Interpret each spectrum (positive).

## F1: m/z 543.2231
70.0660;32 (C4H8N+)|94.9862;5|137.8558;6|199.8201;6|244.1298;25 (C10H18N3O4+)|273.1246;5 (C15H17N2O3+)|283.1061;100 (C14H16N2NaO3+)|387.6512;6|444.8493;7|516.2418;6
-> The ion is C28H32N4NaO6+. Another ion of the same compound would help confirm this. (p = 0.98). Elutes at 5.0 min.

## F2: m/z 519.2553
70.0661;25 (C4H8N+)|262.1535;20 (C12H21N3NaO2+)|299.0625;9 (C10H11N4O7+)|308.1591;19 (C13H23N3NaO4+)|394.1765;8|404.2285;8 (C18H31N5NaO4+)|405.2117;26|430.2436;100 (C20H33N5NaO4+)|502.2291;79 (C22H33N5NaO7+)|519.2562;98 (C22H36N6NaO7+ (precursor))
-> C22H36N6NaO7+; most likely C22H36N6O7 as [M+Na]+. No structure assigned. (p = 0.95). Elutes at 5.1 min.
Chance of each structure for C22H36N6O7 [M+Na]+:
CCC(C)C(NC(=O)C1CCCN1C(=O)CN)C(=O)N1CCCC1C(=O)NC(CC(N)=O)C(=O)O 8%
CC(C)CC(NC(=O)C1CCCN1C(=O)CN)C(=O)N1CCCC1C(=O)NC(CC(N)=O)C(=O)O (in silico) 3%
not listed 89%

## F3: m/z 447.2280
70.0660;100 (C4H8N+)|86.0971;66 (C5H12N+)|104.0536;54 (C4H10NS+)|183.1498;56 (C10H19N2O+)|201.1061;23 (C9H17N2OS+)|211.1448;28 (C11H19N2O2+)|229.1010;18|316.1869;26 (C14H26N3O5+)|342.1854;59 (C16H28N3O3S+)|447.2278;69 (C19H35N4O6S+ (precursor))
-> C19H35N4O6S+; most likely C19H34N4O6S as [M+H]+. No structure assigned. (p = 0.98). Elutes at 5.1 min.
Chance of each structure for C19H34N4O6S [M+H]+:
CCC(C)C(NC(=O)C1CCCN1C(=O)C(N)CCSC)C(=O)NC(CO)C(=O)O (in silico) 8%
CSCCC(N)C(=O)N1CCCC1C(=O)NC(CC(C)C)C(=O)NC(CO)C(=O)O (in silico) 6%
not listed 86%

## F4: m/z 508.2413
70.0660;100 (C4H8N+)|110.0719;30 (C5H8N3+)|120.0814;35 (C8H10N+)|141.1025;51 (C7H13N2O+)|169.0977;50 (C8H13N2O2+)|185.0926;19 (C8H13N2O3+)|207.1134;30 (C11H15N2O2+)|235.1084;19 (C12H15N2O3+)|256.1304;20 (C11H18N3O4+)|508.2404;27 (C23H34N5O8+ (precursor))
-> C23H34N5O8+; most likely C23H33N5O8 as [M+H]+. No structure assigned. Class: Polypeptides. (p = 0.96). Elutes at 5.1 min.
Chance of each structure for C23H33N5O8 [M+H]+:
CC(N)C(=O)N1CCCC1C(=O)NC(CO)C(=O)NC(Cc1ccccc1)C(=O)NC(CO)C(=O)O (in silico) 20%
not listed 80%

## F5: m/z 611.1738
97.0291;87 (C5H5O2+)|136.0622;100 (C5H6N5+)|150.0779;11 (C6H8N5+)|227.0323;5|250.0939;13|268.1049;4|323.0532;5|362.0871;3|401.2008;3|476.1197;21
-> C21H28N10O10P+; most likely C21H27N10O10P as [M+H]+. No structure assigned. (p = 0.97). Elutes at 5.3 min.

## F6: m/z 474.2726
70.0660;100 (C4H8N+)|115.0872;87 (C5H11N2O+)|136.0761;45 (C8H10NO+)|169.1340;40 (C9H17N2O+)|197.1291;57 (C10H17N2O2+)|233.1291;24 (C13H17N2O2+)|261.1242;20 (C14H17N2O3+)|278.1509;16 (C14H20N3O3+)|360.1921;20 (C19H26N3O4+)|474.2722;21 (C24H36N5O5+ (precursor))
-> C24H36N5O5+; most likely C24H35N5O5 as [M+H]+. No structure assigned. (p = 0.99). Elutes at 5.4 min.
Chance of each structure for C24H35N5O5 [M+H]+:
CC(C)C(N)C(=O)N1CCCC1C(=O)NC(Cc1ccc(O)cc1)C(=O)N1CCCC1C(N)=O (in silico) 6%
CC(C)C(NC(=O)C1CCCN1C(=O)C(N)Cc1ccc(O)cc1)C(=O)N1CCCC1C(N)=O 4%
not listed 90%

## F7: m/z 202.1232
62.0609;5 (C2H8NO+)|98.9760;1|102.0920;5 (C5H12NO+)|130.0658;1|144.9981;3|145.9975;5|168.0814;2 (C12H10N+)|184.1127;18 (C13H14N+)|188.0082;6|202.1233;100 (C13H16NO+ (precursor))
-> The ion is C13H16NO+. (p = 0.92). Elutes at 5.5 min.
Chance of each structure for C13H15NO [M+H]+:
8-methyl-2,3,4,9-tetrahydro-1H-carbazol-1-ol, Cc1cccc2c3c([nH]c12)C(O)CCC3 11%
6-methyl-2,3,4,9-tetrahydro-1H-carbazol-1-ol, Cc1ccc2[nH]c3c(c2c1)CCCC3O 3%
not listed 86%

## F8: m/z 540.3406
70.0660;100 (C4H8N+)|86.0972;40 (C5H12N+)|98.0607;13 (C5H8NO+)|126.0555;15 (C6H8NO2+)|183.1498;56 (C10H19N2O+)|211.1446;63 (C11H19N2O2+)|308.1978;13 (C16H26N3O3+)|330.2031;22 (C15H28N3O5+)|427.2562;67 (C20H35N4O6+)|540.3408;20 (C26H46N5O7+ (precursor))
-> C26H46N5O7+; most likely C26H45N5O7 as [M+H]+. No structure assigned. (p = 0.99). Elutes at 5.5 min.
Chance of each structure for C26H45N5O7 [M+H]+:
CCC(C)C(N)C(=O)N1CCCC1C(=O)N1CCCC1C(=O)NC(CC(C)C)C(=O)NC(C(=O)O)C(C)O 8%
CCC(C)C(N)C(=O)N1CCCC1C(=O)N1CCCC1C(=O)NC(C(=O)NC(C(=O)O)C(C)O)C(C)CC (in silico) 5%
not listed 87%

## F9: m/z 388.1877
70.0660;36 (C4H8N+)|84.0816;12 (C5H10N+)|128.0711;58 (C6H10NO2+)|136.0760;7 (C8H10NO+)|148.0761;96 (C9H10NO+)|217.1342;100 (C13H17N2O+)|245.1291;58 (C14H17N2O2+)|273.1240;62 (C15H17N2O3+)|291.1347;24 (C15H19N2O4+)|388.1880;19 (C20H26N3O5+ (precursor))
-> Best ion formula, uncertain: C20H26N3O5+. (p = 0.79). Elutes at 5.5 min.

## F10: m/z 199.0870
70.0661;3|74.0973;3|102.9689;8|120.9796;4|143.0026;7|154.0656;3|181.0766;100 (C12H9N2+)|184.9930;3|185.0133;5|199.0873;73 (C12H11N2O+ (precursor))
-> C12H11N2O+; most likely C12H10N2O as [M+H]+. No structure assigned. (p = 0.97). Elutes at 5.6 min.

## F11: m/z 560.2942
70.0660;66 (C4H8N+)|86.0972;15 (C5H12N+)|120.0814;11 (C8H10N+)|141.1026;12 (C7H13N2O+)|169.0977;12 (C8H13N2O2+)|203.1032;17 (C8H15N2O4+)|217.1189;100 (C9H17N2O4+)|231.0980;32 (C9H15N2O5+)|245.1139;33 (C10H17N2O5+)|330.2028;5 (C15H28N3O5+)
-> C24H42N5O10+; most likely C24H41N5O10 as [M+H]+. No structure assigned. (p = 0.93). Elutes at 5.9 min.
Chance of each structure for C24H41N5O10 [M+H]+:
CCC(C)C(NC(=O)C(CCC(=O)O)NC(=O)C(N)C(C)O)C(=O)N1CCCC1C(=O)NC(C(=O)O)C(C)O (in silico) 9%
CC(C)CC(NC(=O)C(CCC(=O)O)NC(=O)C(N)C(C)O)C(=O)N1CCCC1C(=O)NC(C(=O)O)C(C)O (in silico) 5%
not listed 86%

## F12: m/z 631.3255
70.0660;37 (C4H8N+)|112.0875;12 (C5H10N3+)|183.1246;15 (C8H15N4O+)|227.1143;11|229.1553;25 (C11H21N2O3+)|244.1298;18 (C10H18N3O4+)|255.1094;23 (C10H15N4O4+)|272.1359;24|518.2408;13 (C20H36N7O7S+)|631.3253;100 (C26H47N8O8S+ (precursor))
-> C26H47N8O8S+; most likely C26H46N8O8S as [M+H]+. No structure assigned. Class: Polypeptides. (p = 0.92). Elutes at 6.0 min.
Chance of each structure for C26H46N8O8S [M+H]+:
CSCCC(NC(=O)C(CC(=O)O)NC(=O)C(N)CCCNC(=N)N)C(=O)N1CCCC1C(=O)NC(CC(C)C)C(=O)O (in silico) 11%
not listed 89%

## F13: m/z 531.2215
70.0660;100 (C4H8N+)|125.0714;26 (C6H9N2O+)|130.0653;16 (C9H8N+)|159.0921;73 (C10H11N2+)|184.1088;16 (C8H14N3O2+)|195.0770;24 (C9H11N2O3+)|256.1455;18 (C15H18N3O+)|294.1243;51 (C17H16N3O2+)|303.0984;46 (C15H15N2O5+)|339.1460;17
-> C24H31N6O8+; most likely C24H30N6O8 as [M+H]+. No structure assigned. (p = 0.99). Elutes at 6.1 min.
Chance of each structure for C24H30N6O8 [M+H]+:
NC(=O)CC(N)C(=O)N1CCCC1C(=O)NC(Cc1c[nH]c2ccccc12)C(=O)NC(CC(=O)O)C(=O)O (in silico) 22%
not listed 78%

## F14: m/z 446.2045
70.0660;94 (C4H8N+)|86.0972;14 (C5H12N+)|157.0976;100 (C7H13N2O2+)|159.0921;86 (C10H11N2+)|185.0926;49 (C8H13N2O3+)|245.0926;61 (C13H13N2O3+)|262.1194;36 (C13H16N3O3+)|359.1722;21 (C18H23N4O4+)|371.1726;15 (C19H23N4O4+)|446.2052;28 (C21H28N5O6+ (precursor))
-> C21H28N5O6+; most likely C21H27N5O6 as [M+H]+. No structure assigned. Class: Polypeptides. (p = 1.00). Elutes at 6.1 min.
Chance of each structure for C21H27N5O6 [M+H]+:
NC(CO)C(=O)N1CCCC1C(=O)NC(Cc1c[nH]c2ccccc12)C(=O)NCC(=O)O (in silico) 25%
not listed 75%

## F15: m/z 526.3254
70.0660;100 (C4H8N+)|86.0972;19 (C5H12N+)|183.1497;35 (C10H19N2O+)|199.1083;12 (C9H15N2O3+)|211.1446;29 (C11H19N2O2+)|244.1296;8 (C10H18N3O4+)|245.1329;7 (C19H17+)|316.1883;24 (C14H26N3O5+)|413.2405;38 (C19H33N4O6+)|526.3243;18 (C25H44N5O7+ (precursor))
-> C25H44N5O7+; most likely C25H43N5O7 as [M+H]+. No structure assigned. (p = 0.99). Elutes at 6.2 min.
Chance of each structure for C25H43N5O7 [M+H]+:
CCC(C)C(N)C(=O)N1CCCC1C(=O)N1CCCC1C(=O)NC(C(=O)NC(C(=O)O)C(C)C)C(C)O (in silico) 7%
CC(C)CC(N)C(=O)N1CCCC1C(=O)N1CCCC1C(=O)NC(C(=O)NC(C(=O)O)C(C)C)C(C)O (in silico) 5%
not listed 88%

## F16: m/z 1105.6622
130.0504;3|147.0768;18 (C5H11N2O3+)|169.1341;2|183.1497;8 (C10H19N2O+)|211.1447;17 (C11H19N2O2+)|227.1028;4 (C10H15N2O4+)|244.1298;100 (C10H18N3O4+)|292.2023;1|343.1982;4|553.3358;85
-> The ion is C52H89N12O14+. (p = 0.94). Elutes at 6.3 min.

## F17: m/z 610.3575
70.0660;67 (C4H8N+)|72.0817;16 (C4H10N+)|183.1498;20 (C10H19N2O+)|186.0877;14 (C7H12N3O3+)|204.0984;19 (C7H14N3O4+)|211.1449;30 (C11H19N2O2+)|226.1193;35 (C10H16N3O3+)|284.1246;15 (C12H18N3O5+)|301.1514;100 (C12H21N4O5+)|610.3581;38 (C28H48N7O8+ (precursor))
-> The ion is C28H48N7O8+. (p = 0.98). Elutes at 6.3 min.

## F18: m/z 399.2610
70.0660;100 (C4H8N+)|72.0816;36 (C4H10N+)|86.0972;24 (C5H12N+)|141.1026;36 (C7H13N2O+)|169.0977;52 (C8H13N2O2+)|183.1499;24 (C10H19N2O+)|211.1449;22 (C11H19N2O2+)|229.1555;21 (C11H21N2O3+)|286.1768;21 (C13H24N3O4+)|399.2606;25 (C19H35N4O5+ (precursor))
-> C19H35N4O5+; most likely C19H34N4O5 as [M+H]+. No structure assigned. (p = 0.95). Elutes at 6.4 min.
Chance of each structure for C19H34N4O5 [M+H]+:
CC(C)CC(NC(=O)C(NC(=O)C1CCCN1C(=O)C(C)N)C(C)C)C(=O)O (in silico) 10%
CCC(C)C(NC(=O)C(NC(=O)C1CCCN1C(=O)C(C)N)C(C)C)C(=O)O (in silico) 5%
not listed 85%

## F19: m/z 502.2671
70.0660;87 (C4H8N+)|84.0815;41 (C5H10N+)|116.0711;78 (C5H10NO2+)|120.0813;67 (C8H10N+)|129.1028;70 (C6H13N2O+)|240.1346;48 (C11H18N3O3+)|263.1399;57 (C14H19N2O3+)|369.1933;66 (C20H25N4O3+)|387.2035;100 (C20H27N4O4+)|502.2673;62 (C25H36N5O6+ (precursor))
-> C25H36N5O6+; most likely C25H35N5O6 as [M+H]+. No structure assigned. (p = 0.94). Elutes at 6.5 min.
Chance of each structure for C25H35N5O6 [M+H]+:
NCCCCC(NC(=O)C1CCC(=O)N1)C(=O)NC(Cc1ccccc1)C(=O)N1CCCC1C(=O)O (in silico) 20%
not listed 80%

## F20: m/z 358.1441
56.0504;3|61.0115;1|70.0660;18 (C4H8N+)|84.0451;2|104.0534;2|116.0712;100 (C5H10NO2+)|165.1025;2|167.0819;32 (C8H11N2O2+)|215.0854;5 (C9H15N2O2S+)|243.0804;2
-> C15H24N3O5S+; most likely C15H23N3O5S as [M+H]+. No structure assigned. (p = 0.92). Elutes at 6.5 min.
Chance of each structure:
CSCCC(NC(=O)C1CCC(=O)N1)C(=O)N1CCCC1C(=O)O as [M+H]+ (in silico) 20%
Glu-Met-Pro, CSCCC(NC(=O)C(N)CCC(=O)O)C(=O)N1CCCC1C(=O)O as [M+H-H2O]+ 5%
not listed 75%

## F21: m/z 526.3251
70.0660;100 (C4H8N+)|86.0972;20 (C5H12N+)|147.0768;20 (C5H11N2O3+)|183.1498;26 (C10H19N2O+)|211.1446;24 (C11H19N2O2+)|244.1297;49 (C10H18N3O4+)|245.1334;29 (C19H17+)|316.1877;17 (C14H26N3O5+)|413.2406;27 (C19H33N4O6+)|526.3243;12 (C25H44N5O7+ (precursor))
-> C25H44N5O7+; most likely C25H43N5O7 as [M+H]+. No structure assigned. (p = 0.93). Elutes at 6.6 min.

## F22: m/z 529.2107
70.0660;76 (C4H8N+)|71.0693;6|112.0876;5 (C5H10N3+)|115.0871;11 (C5H11N2O+)|157.0978;17 (C7H13N2O2+)|199.1192;24 (C8H15N4O2+)|200.1229;11|331.0972;11 (C13H19N2O6S+)|398.1678;10|529.2101;100 (C24H34N4NaO6S+ (precursor))
-> C24H34N4NaO6S+; most likely C24H34N4O6S as [M+Na]+. No structure assigned. Class: Polypeptides. Another ion of the same compound would help confirm this. (p = 0.91). Elutes at 6.6 min.

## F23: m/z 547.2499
70.0660;15 (C4H8N+)|138.0529;3 (C5H9NNaO2+)|266.1123;6 (C10H17N3NaO4+)|304.1277;3 (C13H19N3NaO4+)|322.1380;14 (C13H21N3NaO5+)|401.1800;4|419.1912;32|502.2290;26 (C22H33N5NaO7+)|530.2236;10 (C23H33N5NaO8+)|547.2507;100 (C23H36N6NaO8+ (precursor))
-> C23H36N6NaO8+; most likely C23H36N6O8 as [M+Na]+. No structure assigned. (p = 0.97). Elutes at 6.6 min.

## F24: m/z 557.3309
70.0660;100 (C4H8N+)|86.0972;65 (C5H12N+)|181.0979;30 (C9H13N2O2+)|187.1444;25 (C9H19N2O2+)|199.1084;29 (C9H15N2O3+)|211.1447;25 (C11H19N2O2+)|244.1298;42 (C10H18N3O4+)|312.1930;33 (C15H26N3O4+)|444.2465;24 (C19H34N5O7+)|557.3322;60 (C25H45N6O8+ (precursor))
-> C25H45N6O8+; most likely C25H44N6O8 as [M+H]+. No structure assigned. (p = 0.98). Elutes at 6.7 min.

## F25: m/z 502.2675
84.0816;26 (C5H10N+)|116.0712;53 (C5H10NO2+)|120.0814;48 (C8H10N+)|129.1027;52 (C6H13N2O+)|222.1243;32 (C11H16N3O2+)|240.1349;46 (C11H18N3O3+)|263.1397;54 (C14H19N2O3+)|369.1931;51 (C20H25N4O3+)|387.2037;100 (C20H27N4O4+)|502.2675;34 (C25H36N5O6+ (precursor))
-> C25H36N5O6+; most likely C25H35N5O6 as [M+H]+. No structure assigned. (p = 0.95). Elutes at 6.8 min.
Chance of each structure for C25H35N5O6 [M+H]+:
NCCCCC(NC(=O)C1CCC(=O)N1)C(=O)NC(Cc1ccccc1)C(=O)N1CCCC1C(=O)O (in silico) 20%
not listed 80%

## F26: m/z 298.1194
70.0659;5 (C4H8N+)|86.0972;2|209.1078;15 (C14H13N2+)|237.1028;100 (C15H13N2O+)|254.1294;49 (C15H16N3O+)|281.0931;4|298.1189;5 (C16H16N3O3+ (precursor))
-> The ion is C16H16N3O3+. (p = 0.99). Elutes at 6.9 min.

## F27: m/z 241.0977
100.0763;2|181.0765;7 (C12H9N2+)|181.1340;1|195.0925;5 (C13H11N2+)|209.1292;1|223.0510;8|223.0872;82 (C14H11N2O+)|241.0978;100 (C14H13N2O2+ (precursor))
-> C14H13N2O2+; most likely C14H12N2O2 as [M+H]+. No structure assigned. (p = 0.82). Elutes at 6.9 min.
Chance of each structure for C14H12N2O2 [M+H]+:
O=C(O)CCc1nccc2c1[nH]c1ccccc12 15%
not listed 85%

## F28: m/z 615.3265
70.0660;32 (C4H8N+)|86.0971;10 (C5H12N+)|112.0763;8 (C6H10NO+)|112.0874;8 (C5H10N3+)|193.1093;14 (C9H13N4O+)|217.1342;12 (C13H17N2O+)|221.1039;15 (C10H13N4O2+)|437.2302;12|518.2742;13 (C24H36N7O6+)|615.3266;100 (C29H43N8O7+ (precursor))
-> C29H43N8O7+; most likely C29H42N8O7 as [M+H]+. No structure assigned. Class: Polypeptides. (p = 0.94). Elutes at 7.0 min.

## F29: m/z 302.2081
70.0660;15 (C4H8N+)|86.0972;100 (C5H12N+)|127.0872;14 (C6H11N2O+)|132.1024;11 (C6H14NO2+)|143.1183;26 (C7H15N2O+)|151.0871;6 (C8H11N2O+)|155.0819;13 (C7H11N2O2+)|159.0922;10 (C10H11N2+)|171.1134;15 (C8H15N2O2+)|189.1240;13 (C8H17N2O3+)
-> C14H28N3O4+; most likely C14H27N3O4 as [M+H]+. No structure assigned. (p = 0.97). Elutes at 7.0 min.
Chance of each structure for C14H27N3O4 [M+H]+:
CC(C)CC(N)C(=O)NCC(=O)NC(CC(C)C)C(=O)O 13%
Leu-Gly-Ile, CCC(C)C(NC(=O)CNC(=O)C(N)CC(C)C)C(=O)O 8%
Ile-Gly-Leu, CCC(C)C(N)C(=O)NCC(=O)NC(CC(C)C)C(=O)O 7%
Ile-Gly-Ile, CCC(C)C(N)C(=O)NCC(=O)NC(C(=O)O)C(C)CC 5%
not listed 67%

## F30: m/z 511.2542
70.0660;7 (C4H8N+)|72.0817;1 (C4H10N+)|138.0527;3 (C5H9NNaO2+)|204.0637;5 (C9H11NNaO3+)|233.1266;2 (C11H18N2NaO2+)|251.1373;11 (C11H20N2NaO3+)|301.1161;4|368.1958;7 (C19H27N3NaO3+)|414.2014;34 (C20H29N3NaO5+)|511.2541;100 (C25H36N4NaO6+ (precursor))
-> C25H36N4NaO6+; most likely C25H36N4O6 as [M+Na]+. No structure assigned. (p = 0.97). Elutes at 7.1 min.
Chance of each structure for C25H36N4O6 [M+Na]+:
CC(C)CC(N)C(=O)N1CCCC1C(=O)NC(Cc1ccc(O)cc1)C(=O)N1CCCC1C(=O)O 11%
CCC(C)C(N)C(=O)N1CCCC1C(=O)NC(Cc1ccc(O)cc1)C(=O)N1CCCC1C(=O)O (in silico) 8%
not listed 81%

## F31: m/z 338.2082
70.0660;24 (C4H8N+)|84.0816;22 (C5H10N+)|98.0971;31 (C6H12N+)|120.0813;7 (C8H10N+)|128.0711;33 (C6H10NO2+)|167.1548;100 (C10H19N2+)|195.1498;53 (C11H19N2O+)|223.1447;79 (C12H19N2O2+)|241.1554;15 (C12H21N2O3+)|338.2080;14 (C17H28N3O4+ (precursor))
-> C17H28N3O4+; most likely C17H27N3O4 as [M+H]+. No structure assigned. (p = 0.95). Elutes at 7.1 min.

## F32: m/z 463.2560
70.0660;100 (C4H8N+)|72.0816;44 (C4H10N+)|86.0972;29 (C5H12N+)|120.0814;13 (C8H10N+)|169.1338;26 (C9H17N2O+)|171.1133;30 (C8H15N2O2+)|197.1289;15 (C10H17N2O2+)|199.1084;20 (C9H15N2O3+)|298.1769;22 (C14H24N3O4+)|463.2558;26 (C23H35N4O6+ (precursor))
-> C23H35N4O6+; most likely C23H34N4O6 as [M+H]+. No structure assigned. Class: Polypeptides. (p = 0.95). Elutes at 7.3 min.
Chance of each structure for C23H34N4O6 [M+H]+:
CC(C)C(NC(=O)C1CCCN1C(=O)C(N)C(C)O)C(=O)NC(Cc1ccccc1)C(=O)O (in silico) 13%
not listed 87%

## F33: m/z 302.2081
70.0660;7 (C4H8N+)|86.0972;75 (C5H12N+)|127.0870;5 (C6H11N2O+)|132.1024;14 (C6H14NO2+)|143.1183;100 (C7H15N2O+)|151.0871;2|155.0819;6 (C7H11N2O2+)|159.0921;2|171.1134;25 (C8H15N2O2+)|284.1123;3
-> C14H28N3O4+; most likely C14H27N3O4 as [M+H]+. No structure assigned. (p = 0.98). Elutes at 7.4 min.
Chance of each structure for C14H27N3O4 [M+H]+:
Gly-Ile-Ile, CCC(C)C(NC(=O)C(NC(=O)CN)C(C)CC)C(=O)O 17%
Gly-Leu-Ile, CCC(C)C(NC(=O)C(CC(C)C)NC(=O)CN)C(=O)O 5%
Gly-Ile-Leu, CCC(C)C(NC(=O)CN)C(=O)NC(CC(C)C)C(=O)O 4%
not listed 74%

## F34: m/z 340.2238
70.0660;100 (C4H8N+)|84.0815;42 (C5H10N+)|86.0972;36 (C5H12N+)|98.0971;40 (C6H12N+)|153.1391;29 (C9H17N2+)|167.1547;61 (C10H19N2+)|195.1498;41 (C11H19N2O+)|209.1291;28 (C11H17N2O2+)|223.1447;42 (C12H19N2O2+)|340.2238;29 (C17H30N3O4+ (precursor))
-> C17H30N3O4+; most likely C17H29N3O4 as [M+H]+. No structure assigned. (p = 0.92). Elutes at 7.4 min.

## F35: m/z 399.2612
70.0660;76 (C4H8N+)|86.0972;43 (C5H12N+)|127.0872;84 (C6H11N2O+)|155.0819;100 (C7H11N2O2+)|183.1499;10 (C10H19N2O+)|211.1447;4 (C11H19N2O2+)|229.1557;7 (C11H21N2O3+)|240.1713;10 (C12H22N3O2+)|268.1664;17 (C13H22N3O3+)|399.2610;6 (C19H35N4O5+ (precursor))
-> C19H35N4O5+; most likely C19H34N4O5 as [M+H]+. No structure assigned. (p = 0.99). Elutes at 7.4 min.

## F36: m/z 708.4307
70.0661;55 (C4H8N+)|72.0816;65 (C4H10N+)|169.1342;21 (C9H17N2O+)|197.1292;42 (C10H17N2O2+)|199.1081;32 (C9H15N2O3+)|213.1240;90 (C10H17N2O3+)|296.1981;24 (C15H26N3O3+)|298.1771;58 (C14H24N3O4+)|397.2452;51|496.3141;100 (C24H42N5O6+)
-> C34H58N7O9+; most likely C34H57N7O9 as [M+H]+. No structure assigned. (p = 0.99). Elutes at 7.5 min.
Chance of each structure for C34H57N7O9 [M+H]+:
CC(C)C(NC(=O)C(NC(=O)C1CCCN1C(=O)C(N)C(C)O)C(C)C)C(=O)NC(C(=O)N1CCCC1C(=O)N1CCCC1C(=O)O)C(C)C 49%
not listed 51%

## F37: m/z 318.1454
56.0504;4 (C3H6N+)|70.0660;20 (C4H8N+)|84.0815;38 (C5H10N+)|109.0766;7 (C6H9N2+)|144.0448;100 (C9H6NO+)|147.1131;6 (C6H15N2O2+)|227.1184;4 (C14H15N2O+)|255.1135;39 (C15H15N2O2+)|286.1662;6|318.1456;17 (C16H20N3O4+ (precursor))
-> C16H20N3O4+; most likely C16H19N3O4 as [M+H]+. No structure assigned. (p = 0.97). Elutes at 7.5 min.
Chance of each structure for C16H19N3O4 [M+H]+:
NC(CCCCNC(=O)C(=O)c1c[nH]c2ccccc12)C(=O)O (in silico) 13%
not listed 87%

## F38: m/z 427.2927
70.0660;100 (C4H8N+)|72.0817;21 (C4H10N+)|86.0972;14 (C5H12N+)|169.1341;43 (C9H17N2O+)|195.1136;13 (C10H15N2O2+)|197.1291;48 (C10H17N2O2+)|215.1396;18 (C10H19N2O3+)|264.1432;17|328.2238;23 (C16H30N3O4+)|427.2931;22 (C21H39N4O5+ (precursor))
-> C21H39N4O5+; most likely C21H38N4O5 as [M+H]+. No structure assigned. (p = 0.95). Elutes at 7.6 min.

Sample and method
Species: Pseudomonas plecoglossicida
Instrument: Q Exactive
Preparation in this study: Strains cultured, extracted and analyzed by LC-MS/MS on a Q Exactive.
Run details: strain: YNA158
Project: Tiny Earth JGI strains Batch 1
Accession: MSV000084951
